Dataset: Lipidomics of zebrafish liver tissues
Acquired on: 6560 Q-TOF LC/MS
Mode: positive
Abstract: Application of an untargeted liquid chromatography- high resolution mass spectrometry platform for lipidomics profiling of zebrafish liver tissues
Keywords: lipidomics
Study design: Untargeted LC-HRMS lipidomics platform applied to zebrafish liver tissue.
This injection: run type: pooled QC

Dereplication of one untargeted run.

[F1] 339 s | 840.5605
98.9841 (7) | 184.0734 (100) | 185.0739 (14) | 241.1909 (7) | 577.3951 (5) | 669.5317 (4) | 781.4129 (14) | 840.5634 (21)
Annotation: The ion is best explained as C49H79NO8P+.
Assigned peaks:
m/z 98.9841 H4O4P+
m/z 184.0734 C5H15NO4P+

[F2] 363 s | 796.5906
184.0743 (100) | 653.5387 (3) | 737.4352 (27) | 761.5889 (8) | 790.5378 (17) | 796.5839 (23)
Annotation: Composition C45H83NO8P+; not identified further. Class: Glycerophospholipids.

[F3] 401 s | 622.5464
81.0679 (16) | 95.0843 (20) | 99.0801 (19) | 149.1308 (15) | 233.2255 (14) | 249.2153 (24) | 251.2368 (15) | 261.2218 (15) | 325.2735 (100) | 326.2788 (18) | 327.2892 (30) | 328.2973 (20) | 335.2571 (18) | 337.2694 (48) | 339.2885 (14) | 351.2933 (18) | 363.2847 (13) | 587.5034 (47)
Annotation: Composition C38H72NO5+; not identified further. Class: Glycerolipids.
Assigned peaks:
m/z 99.0801 C6H11O+
m/z 233.2255 C17H29+
m/z 251.2368 C17H31O+
m/z 261.2218 C18H29O+
m/z 325.2735 C20H37O3+
m/z 327.2892 C20H39O3+
m/z 335.2571 C21H35O3+
m/z 339.2885 C21H39O3+
m/z 587.5034 C38H67O4+ (loss of H2O + NH3)

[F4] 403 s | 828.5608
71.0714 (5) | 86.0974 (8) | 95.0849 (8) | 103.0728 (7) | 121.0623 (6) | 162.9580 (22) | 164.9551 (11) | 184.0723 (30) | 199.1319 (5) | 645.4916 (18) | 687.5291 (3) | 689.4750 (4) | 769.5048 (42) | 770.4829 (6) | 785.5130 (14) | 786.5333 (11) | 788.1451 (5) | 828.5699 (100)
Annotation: Fragments are those of a phosphatidylcholine. Mass fits PC 40:9, C48H78NO8P, as [M+H]+.
Assigned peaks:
m/z 86.0974 C5H12N+
m/z 95.0849 C7H11+
m/z 184.0723 C5H15NO4P+
m/z 199.1319 C11H19O3+
m/z 769.5048 C45H72NO7P+•
m/z 770.4829 C45H71O8P+•
m/z 785.5130 C46H74O8P+ (loss of C2H5N)

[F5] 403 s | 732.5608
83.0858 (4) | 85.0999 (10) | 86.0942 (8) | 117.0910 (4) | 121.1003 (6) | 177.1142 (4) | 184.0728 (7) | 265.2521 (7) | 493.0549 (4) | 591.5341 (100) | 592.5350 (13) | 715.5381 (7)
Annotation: Composition C40H79NO8P+; not identified further. Class: Glycerophospholipids.
Assigned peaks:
m/z 83.0858 C6H11+
m/z 121.1003 C9H13+
m/z 184.0728 C5H15NO4P+
m/z 265.2521 C18H33O+
m/z 591.5341 C38H71O4+

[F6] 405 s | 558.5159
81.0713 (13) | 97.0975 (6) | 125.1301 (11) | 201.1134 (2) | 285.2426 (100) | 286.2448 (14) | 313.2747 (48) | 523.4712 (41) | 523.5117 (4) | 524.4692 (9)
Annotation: Fragments are those of a diacylglycerol. Mass fits DG 14:0_16:0, C33H64O5, as [M+NH4]+.
Assigned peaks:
m/z 285.2426 C17H33O3+
m/z 313.2747 C19H37O3+
m/z 523.4712 C33H63O4+ (loss of H2O + NH3)
m/z 524.4692 C32H62NO4+ (loss of CH6O)

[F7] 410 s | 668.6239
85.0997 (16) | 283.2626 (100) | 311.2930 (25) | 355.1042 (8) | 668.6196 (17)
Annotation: Composition C41H82NO5+; not identified further.
Assigned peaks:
m/z 283.2626 C18H35O2+
m/z 311.2930 C20H39O2+
m/z 668.6196 precursor

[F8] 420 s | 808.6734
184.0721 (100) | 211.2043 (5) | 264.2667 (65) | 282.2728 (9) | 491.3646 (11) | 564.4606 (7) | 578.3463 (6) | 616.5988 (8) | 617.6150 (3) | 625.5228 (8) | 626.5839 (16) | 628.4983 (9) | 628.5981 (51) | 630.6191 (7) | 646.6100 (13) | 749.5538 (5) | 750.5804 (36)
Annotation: hexosylceramide; HexCer 18:1;O2/24:2; C48H89NO8; [M+H]+. Double-bond positions are not determined.
Assigned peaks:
m/z 211.2043 C14H27O+
m/z 264.2667 C18H34N+
m/z 564.4606 C34H62NO5+
m/z 616.5988 C41H78NO2+
m/z 630.6191 C42H80NO2+
m/z 646.6100 C42H80NO3+

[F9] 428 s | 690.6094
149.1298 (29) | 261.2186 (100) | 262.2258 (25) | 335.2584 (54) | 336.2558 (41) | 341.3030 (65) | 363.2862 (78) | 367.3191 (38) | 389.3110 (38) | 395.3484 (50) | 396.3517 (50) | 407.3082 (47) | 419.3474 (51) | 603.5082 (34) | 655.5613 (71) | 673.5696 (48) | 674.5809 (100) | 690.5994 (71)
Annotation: Level 4: C43H80NO5+.
Assigned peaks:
m/z 335.2584 C21H35O3+
m/z 341.3030 C21H41O3+
m/z 367.3191 C23H43O3+
m/z 655.5613 C43H75O4+ (loss of H2O + NH3)
m/z 674.5809 C43H78O5+•
m/z 690.5994 precursor
